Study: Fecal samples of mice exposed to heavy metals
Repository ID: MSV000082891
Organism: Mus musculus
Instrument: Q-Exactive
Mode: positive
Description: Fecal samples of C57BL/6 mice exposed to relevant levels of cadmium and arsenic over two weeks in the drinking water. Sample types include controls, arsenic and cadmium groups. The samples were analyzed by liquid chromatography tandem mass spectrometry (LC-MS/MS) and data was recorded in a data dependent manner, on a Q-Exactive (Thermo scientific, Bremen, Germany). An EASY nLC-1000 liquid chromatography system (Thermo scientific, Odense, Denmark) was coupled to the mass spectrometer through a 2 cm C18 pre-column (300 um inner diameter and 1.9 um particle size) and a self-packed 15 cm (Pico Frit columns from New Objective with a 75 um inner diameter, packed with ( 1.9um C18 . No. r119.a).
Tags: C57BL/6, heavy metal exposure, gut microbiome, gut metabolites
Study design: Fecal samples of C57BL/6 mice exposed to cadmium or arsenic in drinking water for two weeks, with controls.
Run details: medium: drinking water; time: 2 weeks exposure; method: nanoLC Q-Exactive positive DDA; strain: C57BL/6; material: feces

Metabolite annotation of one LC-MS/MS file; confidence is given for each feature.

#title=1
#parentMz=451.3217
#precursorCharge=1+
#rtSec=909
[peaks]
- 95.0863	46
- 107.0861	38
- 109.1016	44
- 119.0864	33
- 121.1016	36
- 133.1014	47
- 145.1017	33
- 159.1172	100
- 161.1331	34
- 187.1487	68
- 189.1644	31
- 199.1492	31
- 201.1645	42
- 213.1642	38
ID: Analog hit: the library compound | CC(=CCCC(C)C1CCC2(C)C3=CCC4C(C)(C)C(=O)CCC4(C)C3CCC12C)C(=O)O | [M+H-H2O]+ | delta +13.9793 | +O -H2. 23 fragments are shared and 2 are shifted. Ion formula C30H43O3+. Reads as CH2 oxidized to a carbonyl. The formula is firmer than the structure.
Fragment ions: 201.1645 = C15H21+ | 189.1644 = C14H21+ | 187.1487 = C14H19+ | 161.1331 = C12H17+ | 159.1172 = C12H15+ | 145.1017 = C11H13+ | 133.1014 = C10H13+ | 121.1016 = C9H13+ | 119.0864 = C9H11+ | 109.1016 = C8H13+ | 107.0861 = C8H11+ | 95.0863 = C7H11+

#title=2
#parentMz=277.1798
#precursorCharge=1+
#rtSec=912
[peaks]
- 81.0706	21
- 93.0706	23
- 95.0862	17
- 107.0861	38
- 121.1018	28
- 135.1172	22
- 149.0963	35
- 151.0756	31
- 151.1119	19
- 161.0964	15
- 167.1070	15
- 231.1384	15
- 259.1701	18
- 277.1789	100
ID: Unknown.

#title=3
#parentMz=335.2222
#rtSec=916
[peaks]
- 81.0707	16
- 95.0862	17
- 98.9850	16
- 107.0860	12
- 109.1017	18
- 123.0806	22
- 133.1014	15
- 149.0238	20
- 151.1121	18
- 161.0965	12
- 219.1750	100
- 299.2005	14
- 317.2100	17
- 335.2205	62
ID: Unknown.

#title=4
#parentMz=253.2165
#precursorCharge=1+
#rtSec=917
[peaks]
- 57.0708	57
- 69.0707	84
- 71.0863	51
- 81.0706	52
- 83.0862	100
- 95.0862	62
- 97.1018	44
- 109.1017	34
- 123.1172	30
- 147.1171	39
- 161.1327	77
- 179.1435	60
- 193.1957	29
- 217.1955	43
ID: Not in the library, but it fragments like FA 14:1 offset by +26.0157 = +C2H2. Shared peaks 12, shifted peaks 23. That gives C16H28O2 ([M+H]+). Most simply C2H2 more (two carbons and a double bond), position undetermined. The formula is firmer than the structure.
Fragment ions: 217.1955 = C16H25+ (loss of 2 H2O) | 179.1435 = C12H19O+ (loss of C4H10O) | 123.1172 = C9H15+ (loss of C7H14O2) | 109.1017 = C8H13+ (loss of C8H16O2) | 97.1018 = C7H13+ (loss of C9H16O2) | 95.0862 = C7H11+ (loss of C9H18O2) | 83.0862 = C6H11+ (loss of C10H18O2) | 81.0706 = C6H9+ (loss of C10H20O2) | 71.0863 = C5H11+ (loss of C11H18O2) | 69.0707 = C5H9+ (loss of C11H20O2) | 57.0708 = C4H9+ (loss of C12H20O2)

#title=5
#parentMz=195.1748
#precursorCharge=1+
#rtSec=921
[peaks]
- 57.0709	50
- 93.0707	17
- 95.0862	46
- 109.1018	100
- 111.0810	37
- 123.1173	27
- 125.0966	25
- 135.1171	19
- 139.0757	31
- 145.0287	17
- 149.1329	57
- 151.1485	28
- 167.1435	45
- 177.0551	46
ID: Composition C13H23O+; not identified further.
Fragment ions: 167.1435 = C11H19O+ (loss of C2H4) | 151.1485 = C11H19+ (loss of C2H4O) | 149.1329 = C11H17+ (loss of C2H6O) | 135.1171 = C10H15+ (loss of C3H8O) | 125.0966 = C8H13O+ (loss of C5H10) | 123.1173 = C9H15+ (loss of C4H8O) | 111.0810 = C7H11O+ (loss of C6H12) | 109.1018 = C8H13+ (loss of C5H10O) | 95.0862 = C7H11+ (loss of C6H12O) | 93.0707 = C7H9+ (loss of C6H14O) | 57.0709 = C4H9+ (loss of C9H14O)

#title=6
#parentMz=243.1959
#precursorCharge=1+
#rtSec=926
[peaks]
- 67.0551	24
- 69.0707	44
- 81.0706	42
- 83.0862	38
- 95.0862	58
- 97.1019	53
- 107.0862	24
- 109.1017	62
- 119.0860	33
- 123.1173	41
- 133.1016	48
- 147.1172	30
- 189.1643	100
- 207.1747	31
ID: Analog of 12-Hydroxy lauric acid (O=C(O)CCCCCCCCCCCO); mass difference +26.0157, +C2H2. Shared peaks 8, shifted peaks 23. So [M+H]+ of C14H26O3. Probably C2H2 more (two carbons and a double bond); the site is not known. The scaffold is a hypothesis.
Fragment ions: 207.1747 = C14H23O+ (loss of 2 H2O) | 189.1643 = C14H21+ (loss of 3 H2O) | 147.1172 = C11H15+ (loss of C3H12O3) | 133.1016 = C10H13+ (loss of C4H14O3) | 123.1173 = C9H15+ (loss of C5H12O3) | 119.0860 = C9H11+ (loss of C5H16O3) | 109.1017 = C8H13+ (loss of C6H14O3) | 107.0862 = C8H11+ (loss of C6H16O3) | 97.1019 = C7H13+ (loss of C7H14O3) | 95.0862 = C7H11+ (loss of C7H16O3) | 83.0862 = C6H11+ (loss of C8H16O3) | 81.0706 = C6H9+ (loss of C8H18O3) | 69.0707 = C5H9+ (loss of C9H18O3) | 67.0551 = C5H7+ (loss of C9H20O3)

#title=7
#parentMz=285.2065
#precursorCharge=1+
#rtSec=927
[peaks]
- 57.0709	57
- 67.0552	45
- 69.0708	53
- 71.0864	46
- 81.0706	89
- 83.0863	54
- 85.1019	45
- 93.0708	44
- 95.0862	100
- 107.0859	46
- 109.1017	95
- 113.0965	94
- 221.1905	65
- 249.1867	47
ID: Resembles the [M+H]+ spectrum of Nephromopsic acid (CCCCCCCCCCCCCC1OC(=O)C(C)C1C(=O)O, m/z 327.2530); the precursor differs by -C3H6. (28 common, 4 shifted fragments) Formula C16H28O4, [M+H]+. The link is tentative.
Fragment ions: 249.1867 = C16H25O2+ (loss of 2 H2O) | 221.1905 = C15H25O+ (loss of CH2O2 + H2O) | 109.1017 = C8H13+ (loss of C8H16O4) | 107.0859 = C8H11+ (loss of C8H18O4) | 95.0862 = C7H11+ (loss of C9H18O4) | 93.0708 = C7H9+ (loss of C9H20O4) | 85.1019 = C6H13+ | 83.0863 = C6H11+ | 81.0706 = C6H9+ | 71.0864 = C5H11+ | 69.0708 = C5H9+ | 67.0552 = C5H7+ | 57.0709 = C4H9+

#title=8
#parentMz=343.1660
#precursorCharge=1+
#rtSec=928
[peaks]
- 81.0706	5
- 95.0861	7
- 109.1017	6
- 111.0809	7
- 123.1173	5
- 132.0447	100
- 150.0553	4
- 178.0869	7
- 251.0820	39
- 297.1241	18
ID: Likely formula C19H22N2O4 ([M+H]+, ion C19H23N2O4+). Likely class: Benzene and substituted derivatives.
Structure candidates for C19H22N2O4 [M+H]+, most likely first: CCOC(=O)Nc1ccccc1Cc1ccccc1NC(=O)OCC (7%) | CCOC(=O)Nc1ccc(Cc2ccc(NC(=O)OCC)cc2)cc1 (7%) | something else (86%)
Fragment ions: 297.1241 = C17H17N2O3+ (loss of C2H6O) | 178.0869 = C10H12NO2+ (loss of C9H11NO2) | 150.0553 = C8H8NO2+ (loss of C11H15NO2) | 132.0447 = C8H6NO+ | 123.1173 = C9H15+ | 111.0809 = C7H11O+ | 109.1017 = C8H13+ | 95.0861 = C7H11+ | 81.0706 = C6H9+

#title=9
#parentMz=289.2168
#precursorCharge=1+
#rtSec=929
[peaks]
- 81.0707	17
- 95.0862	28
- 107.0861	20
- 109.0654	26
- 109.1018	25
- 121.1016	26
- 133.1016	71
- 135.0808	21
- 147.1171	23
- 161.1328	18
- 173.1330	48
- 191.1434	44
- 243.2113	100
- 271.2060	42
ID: Composition C19H29O2+; not identified further.
Fragment ions: 271.2060 = C19H27O+ (loss of H2O) | 243.2113 = C18H27+ (loss of CH2O2) | 191.1434 = C13H19O+ (loss of C6H10O) | 173.1330 = C13H17+ (loss of C6H12O2) | 161.1328 = C12H17+ (loss of C7H12O2) | 147.1171 = C11H15+ (loss of C8H14O2) | 135.0808 = C9H11O+ (loss of C10H18O) | 133.1016 = C10H13+ (loss of C9H16O2) | 121.1016 = C9H13+ (loss of C10H16O2) | 109.1018 = C8H13+ (loss of C11H16O2) | 109.0654 = C7H9O+ (loss of C12H20O) | 107.0861 = C8H11+ (loss of C11H18O2) | 95.0862 = C7H11+ (loss of C12H18O2) | 81.0707 = C6H9+

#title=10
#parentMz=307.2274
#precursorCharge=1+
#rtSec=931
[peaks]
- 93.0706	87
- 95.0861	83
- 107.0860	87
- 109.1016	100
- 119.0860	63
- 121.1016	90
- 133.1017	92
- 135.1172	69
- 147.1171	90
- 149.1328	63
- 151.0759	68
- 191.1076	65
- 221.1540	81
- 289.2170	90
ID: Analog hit: FA 18:4 | [M+H]+ | delta +30.0106 | +CH2O. (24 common, 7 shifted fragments) Ion C19H31O3+, neutral C19H30O3. The formula is firmer than the structure.
Fragment ions: 289.2170 = C19H29O2+ (loss of H2O) | 221.1540 = C14H21O2+ (loss of C5H10O) | 151.0759 = C9H11O2+ (loss of C10H20O) | 149.1328 = C11H17+ (loss of C8H14O3) | 147.1171 = C11H15+ (loss of C8H16O3) | 135.1172 = C10H15+ (loss of C9H16O3) | 133.1017 = C10H13+ (loss of C9H18O3) | 121.1016 = C9H13+ (loss of C10H18O3) | 119.0860 = C9H11+ (loss of C10H20O3) | 109.1016 = C8H13+ (loss of C11H18O3) | 107.0860 = C8H11+ | 95.0861 = C7H11+ | 93.0706 = C7H9+

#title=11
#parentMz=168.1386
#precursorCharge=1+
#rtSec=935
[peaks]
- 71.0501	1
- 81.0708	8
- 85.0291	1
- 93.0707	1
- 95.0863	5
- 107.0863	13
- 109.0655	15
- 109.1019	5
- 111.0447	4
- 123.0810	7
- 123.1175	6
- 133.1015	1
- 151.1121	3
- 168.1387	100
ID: Composition C10H18NO+; not identified further.
Fragment ions: 168.1387 = C10H18NO+ (precursor) | 151.1121 = C10H15O+ (loss of NH3) | 133.1015 = C10H13+ (loss of H2O + NH3) | 123.1175 = C9H15+ (loss of CH3NO) | 123.0810 = C8H11O+ (loss of C2H7N) | 109.1019 = C8H13+ (loss of C2H5NO) | 109.0655 = C7H9O+ (loss of C3H9N) | 107.0863 = C8H11+ (loss of C2H7NO) | 95.0863 = C7H11+ (loss of C3H7NO) | 93.0707 = C7H9+ (loss of C3H9NO) | 81.0708 = C6H9+ (loss of C4H9NO) | 71.0501 = C4H7O+ (loss of C6H11N)

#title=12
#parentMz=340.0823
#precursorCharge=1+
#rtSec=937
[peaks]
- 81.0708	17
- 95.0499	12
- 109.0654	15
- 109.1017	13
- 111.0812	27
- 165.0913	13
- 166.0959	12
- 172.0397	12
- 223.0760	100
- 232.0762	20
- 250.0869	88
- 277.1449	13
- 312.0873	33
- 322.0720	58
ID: Likely formula C18H13NO6 ([M+H]+, ion C18H14NO6+).
Fragment ions: 322.0720 = C18H12NO5+ (loss of H2O) | 312.0873 = C17H14NO5+ (loss of CO) | 250.0869 = C16H12NO2+ (loss of C2H2O4) | 232.0762 = C16H10NO+ (loss of C2H4O5) | 223.0760 = C15H11O2+ (loss of C3H3NO4) | 172.0397 = C10H6NO2+ (loss of C8H8O4) | 95.0499 = C6H7O+

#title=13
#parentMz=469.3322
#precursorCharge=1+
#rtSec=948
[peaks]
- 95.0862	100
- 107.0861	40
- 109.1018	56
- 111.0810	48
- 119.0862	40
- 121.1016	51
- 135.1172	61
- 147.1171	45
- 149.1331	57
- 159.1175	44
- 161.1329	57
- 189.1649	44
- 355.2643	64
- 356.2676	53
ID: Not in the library, but it fragments like a known compound (CC(=CCCC(C)C1CCC2(C)C3=CCC4C(C)(C)C(=O)CCC4(C)C3CCC12C)C(=O)O) offset by +13.9793 = +O -H2. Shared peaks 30, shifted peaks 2. Formula C30H44O4, [M+H]+. Treat the relationship as a lead only.
Fragment ions: 189.1649 = C14H21+ | 161.1329 = C12H17+ | 159.1175 = C12H15+ | 149.1331 = C11H17+ | 147.1171 = C11H15+ | 135.1172 = C10H15+ | 121.1016 = C9H13+ | 119.0862 = C9H11+ | 111.0810 = C7H11O+ | 109.1018 = C8H13+ | 107.0861 = C8H11+ | 95.0862 = C7H11+

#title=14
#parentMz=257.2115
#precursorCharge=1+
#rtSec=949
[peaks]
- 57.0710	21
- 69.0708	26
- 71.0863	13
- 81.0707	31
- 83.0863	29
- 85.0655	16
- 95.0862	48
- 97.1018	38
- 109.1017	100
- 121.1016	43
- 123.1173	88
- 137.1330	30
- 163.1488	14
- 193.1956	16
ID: Likely formula C15H28O3 ([M+H]+, ion C15H29O3+).
Fragment ions: 193.1956 = C14H25+ (loss of CH2O2 + H2O) | 163.1488 = C12H19+ (loss of C3H10O3) | 137.1330 = C10H17+ (loss of C5H12O3) | 123.1173 = C9H15+ (loss of C6H14O3) | 121.1016 = C9H13+ (loss of C6H16O3) | 109.1017 = C8H13+ (loss of C7H16O3) | 97.1018 = C7H13+ (loss of C8H16O3) | 95.0862 = C7H11+ (loss of C8H18O3) | 85.0655 = C5H9O+ (loss of C10H20O2) | 83.0863 = C6H11+ (loss of C9H18O3) | 81.0707 = C6H9+ (loss of C9H20O3) | 71.0863 = C5H11+ (loss of C10H18O3) | 69.0708 = C5H9+ (loss of C10H20O3) | 57.0710 = C4H9+

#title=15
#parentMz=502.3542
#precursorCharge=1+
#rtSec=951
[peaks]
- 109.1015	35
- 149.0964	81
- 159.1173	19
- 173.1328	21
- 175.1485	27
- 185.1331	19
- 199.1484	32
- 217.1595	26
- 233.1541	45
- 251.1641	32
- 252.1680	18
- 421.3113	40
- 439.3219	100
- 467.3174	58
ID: Composition C30H48NO5+; not identified further. Likely class: Prenol lipids.
Fragment ions: 467.3174 = C30H43O4+ (loss of H2O + NH3) | 439.3219 = C29H43O3+ (loss of CH5NO2) | 421.3113 = C29H41O2+ (loss of CH7NO3) | 251.1641 = C15H23O3+ | 233.1541 = C15H21O2+ | 217.1595 = C15H21O+ | 199.1484 = C15H19+ | 185.1331 = C14H17+ | 175.1485 = C13H19+ | 173.1328 = C13H17+ | 159.1173 = C12H15+ | 149.0964 = C10H13O+ | 109.1015 = C8H13+

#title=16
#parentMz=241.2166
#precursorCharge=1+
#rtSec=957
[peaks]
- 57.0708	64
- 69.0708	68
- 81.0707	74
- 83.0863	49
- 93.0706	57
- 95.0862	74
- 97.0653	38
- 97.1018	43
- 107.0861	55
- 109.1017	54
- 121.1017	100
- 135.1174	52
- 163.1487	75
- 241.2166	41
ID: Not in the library, but it fragments like FA 18:1 offset by -42.0470 = -C3H6. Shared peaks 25, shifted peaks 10. Formula C15H28O2, [M+H]+. Reads as C3H6 fewer (shorter chain). The formula is firmer than the structure.
Fragment ions: 241.2166 = C15H29O2+ (precursor) | 163.1487 = C12H19+ (loss of C3H10O2) | 121.1017 = C9H13+ (loss of C6H16O2) | 109.1017 = C8H13+ (loss of C7H16O2) | 107.0861 = C8H11+ (loss of C7H18O2) | 97.1018 = C7H13+ (loss of C8H16O2) | 97.0653 = C6H9O+ (loss of C9H20O) | 95.0862 = C7H11+ (loss of C8H18O2) | 93.0706 = C7H9+ (loss of C8H20O2) | 83.0863 = C6H11+ (loss of C9H18O2) | 81.0707 = C6H9+ (loss of C9H20O2) | 69.0708 = C5H9+ (loss of C10H20O2) | 57.0708 = C4H9+ (loss of C11H20O2)

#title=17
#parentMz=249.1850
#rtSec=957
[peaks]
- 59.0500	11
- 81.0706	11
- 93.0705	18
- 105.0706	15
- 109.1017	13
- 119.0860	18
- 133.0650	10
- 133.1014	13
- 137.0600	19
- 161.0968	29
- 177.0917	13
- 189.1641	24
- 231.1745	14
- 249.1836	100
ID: Unknown.

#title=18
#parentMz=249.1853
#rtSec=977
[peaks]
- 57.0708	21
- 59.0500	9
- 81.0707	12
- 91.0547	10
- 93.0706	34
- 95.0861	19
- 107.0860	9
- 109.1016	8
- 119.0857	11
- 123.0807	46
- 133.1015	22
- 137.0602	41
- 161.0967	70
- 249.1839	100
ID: Unknown.

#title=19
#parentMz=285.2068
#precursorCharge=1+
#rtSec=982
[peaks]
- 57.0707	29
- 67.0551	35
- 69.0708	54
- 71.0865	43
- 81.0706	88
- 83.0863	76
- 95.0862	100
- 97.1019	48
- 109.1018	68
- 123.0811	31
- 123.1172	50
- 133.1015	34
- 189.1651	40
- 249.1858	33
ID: Level 3: related to the [M+H]+ ion of Nephromopsic acid, CCCCCCCCCCCCCC1OC(=O)C(C)C1C(=O)O, with -C3H6 (-42.0470 Da). 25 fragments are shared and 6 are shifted. Formula C16H28O4, [M+H]+. Treat the relationship as a lead only.
Fragment ions: 249.1858 = C16H25O2+ (loss of 2 H2O) | 189.1651 = C14H21+ (loss of C2H8O4) | 133.1015 = C10H13+ (loss of C6H16O4) | 123.1172 = C9H15+ (loss of C7H14O4) | 123.0811 = C8H11O+ (loss of C8H18O3) | 109.1018 = C8H13+ (loss of C8H16O4) | 97.1019 = C7H13+ (loss of C9H16O4) | 95.0862 = C7H11+ (loss of C9H18O4) | 83.0863 = C6H11+ | 81.0706 = C6H9+ | 71.0865 = C5H11+ | 69.0708 = C5H9+ | 67.0551 = C5H7+ | 57.0707 = C4H9+

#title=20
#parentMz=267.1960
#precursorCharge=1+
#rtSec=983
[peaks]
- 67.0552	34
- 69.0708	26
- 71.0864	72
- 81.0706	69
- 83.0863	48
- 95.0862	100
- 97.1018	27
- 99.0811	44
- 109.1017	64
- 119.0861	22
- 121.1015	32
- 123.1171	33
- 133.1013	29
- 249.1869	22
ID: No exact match. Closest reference: FA 18:3;O ([M+H]+ 295.2268), shifted by -28.0313 (-C2H4). (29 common, 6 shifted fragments) That gives C16H26O3 ([M+H]+). Probably C2H4 fewer (chain two carbons shorter); the site is not known. The formula is firmer than the structure.
Fragment ions: 249.1869 = C16H25O2+ (loss of H2O) | 133.1013 = C10H13+ (loss of C6H14O3) | 123.1171 = C9H15+ (loss of C7H12O3) | 121.1015 = C9H13+ (loss of C7H14O3) | 119.0861 = C9H11+ (loss of C7H16O3) | 109.1017 = C8H13+ (loss of C8H14O3) | 99.0811 = C6H11O+ (loss of C10H16O2) | 97.1018 = C7H13+ (loss of C9H14O3) | 95.0862 = C7H11+ (loss of C9H16O3) | 83.0863 = C6H11+ (loss of C10H16O3) | 81.0706 = C6H9+ (loss of C10H18O3) | 71.0864 = C5H11+ (loss of C11H16O3) | 69.0708 = C5H9+ (loss of C11H18O3) | 67.0552 = C5H7+

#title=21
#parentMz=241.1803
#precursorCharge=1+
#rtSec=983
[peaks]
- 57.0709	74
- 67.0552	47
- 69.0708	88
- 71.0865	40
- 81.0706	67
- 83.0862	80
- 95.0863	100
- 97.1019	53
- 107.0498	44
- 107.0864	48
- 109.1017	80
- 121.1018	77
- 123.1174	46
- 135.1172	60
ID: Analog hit: FA 14:1 | [M+H]+ | delta +13.9793 | +O -H2. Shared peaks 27, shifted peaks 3. That gives C14H24O3 ([M+H]+). Reads as CH2 oxidized to a carbonyl. The formula is firmer than the structure.
Fragment ions: 135.1172 = C10H15+ (loss of C4H10O3) | 123.1174 = C9H15+ (loss of C5H10O3) | 121.1018 = C9H13+ (loss of C5H12O3) | 109.1017 = C8H13+ (loss of C6H12O3) | 107.0864 = C8H11+ (loss of C6H14O3) | 107.0498 = C7H7O+ (loss of C7H18O2) | 97.1019 = C7H13+ (loss of C7H12O3) | 95.0863 = C7H11+ (loss of C7H14O3) | 83.0862 = C6H11+ (loss of C8H14O3) | 81.0706 = C6H9+ (loss of C8H16O3) | 71.0865 = C5H11+ (loss of C9H14O3) | 69.0708 = C5H9+ (loss of C9H16O3) | 67.0552 = C5H7+ (loss of C9H18O3) | 57.0709 = C4H9+ (loss of C10H16O3)

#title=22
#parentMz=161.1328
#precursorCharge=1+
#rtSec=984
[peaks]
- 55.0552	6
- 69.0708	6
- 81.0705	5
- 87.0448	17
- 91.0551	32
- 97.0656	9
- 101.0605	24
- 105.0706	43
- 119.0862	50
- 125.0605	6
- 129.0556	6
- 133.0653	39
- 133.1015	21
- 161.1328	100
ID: Composition C12H17+; not identified further.
Structure candidates for C12H18O [M+H-H2O]+, most likely first: Propofol, CC(C)c1cccc(C(C)C)c1O (18%) | p-Hydroxydiisopropylbenzene, CC(C)c1ccc(C(C)(C)O)cc1 (4%) | something else (78%)
Fragment ions: 161.1328 = C12H17+ (precursor) | 133.1015 = C10H13+ (loss of C2H4) | 119.0862 = C9H11+ (loss of C3H6) | 105.0706 = C8H9+ (loss of C4H8) | 91.0551 = C7H7+ (loss of C5H10) | 81.0705 = C6H9+ (loss of C6H8) | 69.0708 = C5H9+ (loss of C7H8) | 55.0552 = C4H7+ (loss of C8H10)

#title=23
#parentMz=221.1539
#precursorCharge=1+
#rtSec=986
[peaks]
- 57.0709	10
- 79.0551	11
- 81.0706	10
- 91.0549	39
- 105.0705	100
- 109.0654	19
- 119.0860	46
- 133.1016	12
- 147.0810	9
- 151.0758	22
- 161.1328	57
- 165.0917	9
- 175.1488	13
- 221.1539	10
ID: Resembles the [M+H-H2O]+ spectrum of Dihydrojasmonic Acid (CCCCCC1C(=O)CCC1CC(=O)O, m/z 195.1380); the precursor differs by +C2H2. (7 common, 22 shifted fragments) That gives C14H21O2+. Likely change: C2H2 more (two carbons and a double bond). The scaffold is a hypothesis.
Fragment ions: 221.1539 = C14H21O2+ (precursor) | 175.1488 = C13H19+ (loss of CH2O2) | 165.0917 = C10H13O2+ (loss of C4H8) | 161.1328 = C12H17+ (loss of C2H4O2) | 151.0758 = C9H11O2+ (loss of C5H10) | 147.0810 = C10H11O+ (loss of C4H10O) | 133.1016 = C10H13+ (loss of C4H8O2) | 119.0860 = C9H11+ (loss of C5H10O2) | 109.0654 = C7H9O+ (loss of C7H12O) | 105.0705 = C8H9+ (loss of C6H12O2) | 91.0549 = C7H7+ (loss of C7H14O2) | 81.0706 = C6H9+ (loss of C8H12O2) | 79.0551 = C6H7+ (loss of C8H14O2) | 57.0709 = C4H9+ (loss of C10H12O2)

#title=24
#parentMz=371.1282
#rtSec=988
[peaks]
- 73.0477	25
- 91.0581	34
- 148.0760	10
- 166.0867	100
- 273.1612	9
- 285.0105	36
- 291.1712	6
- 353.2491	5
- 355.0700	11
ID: No confident match or formula.

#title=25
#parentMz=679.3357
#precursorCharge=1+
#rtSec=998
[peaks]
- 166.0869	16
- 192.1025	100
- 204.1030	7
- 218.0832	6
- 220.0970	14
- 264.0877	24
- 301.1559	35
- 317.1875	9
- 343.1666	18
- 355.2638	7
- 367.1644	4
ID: Unassigned.

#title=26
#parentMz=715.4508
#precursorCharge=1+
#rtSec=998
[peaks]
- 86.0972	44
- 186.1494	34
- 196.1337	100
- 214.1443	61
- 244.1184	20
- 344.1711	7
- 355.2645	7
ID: Unknown.

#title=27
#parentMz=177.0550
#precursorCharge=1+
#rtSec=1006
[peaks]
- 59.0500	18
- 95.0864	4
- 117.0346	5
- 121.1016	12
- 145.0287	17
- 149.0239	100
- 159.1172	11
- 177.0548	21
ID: Best ion formula, uncertain: C10H9O3+.
Fragment ions: 177.0548 = C10H9O3+ (precursor) | 149.0239 = C8H5O3+ (loss of C2H4) | 145.0287 = C9H5O2+ (loss of CH4O) | 117.0346 = C8H5O+ (loss of C2H4O2)

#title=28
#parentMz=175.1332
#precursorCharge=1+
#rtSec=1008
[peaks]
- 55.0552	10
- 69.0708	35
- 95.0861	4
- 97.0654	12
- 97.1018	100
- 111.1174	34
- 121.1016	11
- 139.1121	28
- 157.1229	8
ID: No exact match. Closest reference: Allyl hexanoate, C=CCOC(=O)CCCCC ([M+H]+ 157.1223), shifted by +18.0106 (+H2O). 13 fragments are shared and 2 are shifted. Ion formula C9H19O3+. Treat the relationship as a lead only.
Fragment ions: 157.1229 = C9H17O2+ (loss of H2O) | 139.1121 = C9H15O+ (loss of 2 H2O) | 121.1016 = C9H13+ (loss of 3 H2O) | 111.1174 = C8H15+ (loss of CH2O2 + H2O) | 97.1018 = C7H13+ (loss of C2H6O3) | 97.0654 = C6H9O+ (loss of C3H10O2) | 95.0861 = C7H11+ (loss of C2H8O3) | 69.0708 = C5H9+ (loss of C4H10O3) | 55.0552 = C4H7+ (loss of C5H12O3)

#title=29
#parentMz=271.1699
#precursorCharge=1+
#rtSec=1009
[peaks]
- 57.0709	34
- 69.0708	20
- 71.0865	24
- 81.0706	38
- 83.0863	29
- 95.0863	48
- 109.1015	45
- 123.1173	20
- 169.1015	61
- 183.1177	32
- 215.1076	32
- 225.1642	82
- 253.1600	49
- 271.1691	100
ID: Composition C18H23O2+; not identified further.
Fragment ions: 271.1691 = C18H23O2+ (precursor) | 253.1600 = C18H21O+ (loss of H2O) | 225.1642 = C17H21+ (loss of CH2O2) | 215.1076 = C14H15O2+ (loss of C4H8) | 183.1177 = C14H15+ (loss of C4H8O2) | 169.1015 = C13H13+ (loss of C5H10O2) | 123.1173 = C9H15+ (loss of C9H8O2) | 109.1015 = C8H13+ (loss of C10H10O2) | 95.0863 = C7H11+ (loss of C11H12O2) | 83.0863 = C6H11+ (loss of C12H12O2) | 81.0706 = C6H9+ (loss of C12H14O2) | 71.0865 = C5H11+ | 69.0708 = C5H9+ | 57.0709 = C4H9+

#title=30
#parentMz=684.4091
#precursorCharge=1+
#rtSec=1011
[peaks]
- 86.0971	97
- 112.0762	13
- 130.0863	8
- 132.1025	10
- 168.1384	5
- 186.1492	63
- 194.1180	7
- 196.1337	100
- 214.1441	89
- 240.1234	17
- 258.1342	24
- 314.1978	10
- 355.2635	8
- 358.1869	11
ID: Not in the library, but it fragments like Enniatin B (CC(C)C1OC(=O)C(C(C)C)N(C)C(=O)C(C(C)C)OC(=O)C(C(C)C)N(C)C(=O)C(C(C)C)OC(=O)C(C(C)C)N(C)C1=O) offset by +43.9898 = +CO2. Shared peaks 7, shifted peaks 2. Likely C34H57N3O11, observed as [M+H]+. Treat the relationship as a lead only.
Fragment ions: 358.1869 = C17H28NO7+ | 314.1978 = C16H28NO5+ | 258.1342 = C12H20NO5+ | 240.1234 = C12H18NO4+ | 214.1441 = C11H20NO3+ | 196.1337 = C11H18NO2+ | 186.1492 = C10H20NO2+ | 168.1384 = C10H18NO+ | 132.1025 = C6H14NO2+ | 130.0863 = C6H12NO2+ | 86.0971 = C5H12N+

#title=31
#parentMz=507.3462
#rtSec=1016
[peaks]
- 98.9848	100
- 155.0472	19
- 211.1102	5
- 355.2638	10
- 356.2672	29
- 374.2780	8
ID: Not annotated.

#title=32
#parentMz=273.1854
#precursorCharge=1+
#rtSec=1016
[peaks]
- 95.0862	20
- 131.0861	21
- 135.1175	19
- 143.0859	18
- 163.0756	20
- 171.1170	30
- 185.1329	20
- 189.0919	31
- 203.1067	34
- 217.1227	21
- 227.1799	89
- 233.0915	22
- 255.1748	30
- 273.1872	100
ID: Composition C18H25O2+; not identified further.
Fragment ions: 273.1872 = C18H25O2+ (precursor) | 255.1748 = C18H23O+ (loss of H2O) | 227.1799 = C17H23+ (loss of CH2O2) | 217.1227 = C14H17O2+ (loss of C4H8) | 203.1067 = C13H15O2+ (loss of C5H10) | 189.0919 = C12H13O2+ (loss of C6H12) | 185.1329 = C14H17+ (loss of C4H8O2) | 171.1170 = C13H15+ (loss of C5H10O2) | 163.0756 = C10H11O2+ (loss of C8H14) | 143.0859 = C11H11+ (loss of C7H14O2) | 135.1175 = C10H15+ (loss of C8H10O2) | 131.0861 = C10H11+ (loss of C8H14O2) | 95.0862 = C7H11+ (loss of C11H14O2)

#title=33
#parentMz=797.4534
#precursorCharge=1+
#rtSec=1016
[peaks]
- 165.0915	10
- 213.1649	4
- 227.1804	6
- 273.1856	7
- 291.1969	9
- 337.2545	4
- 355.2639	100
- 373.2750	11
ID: Unassigned.
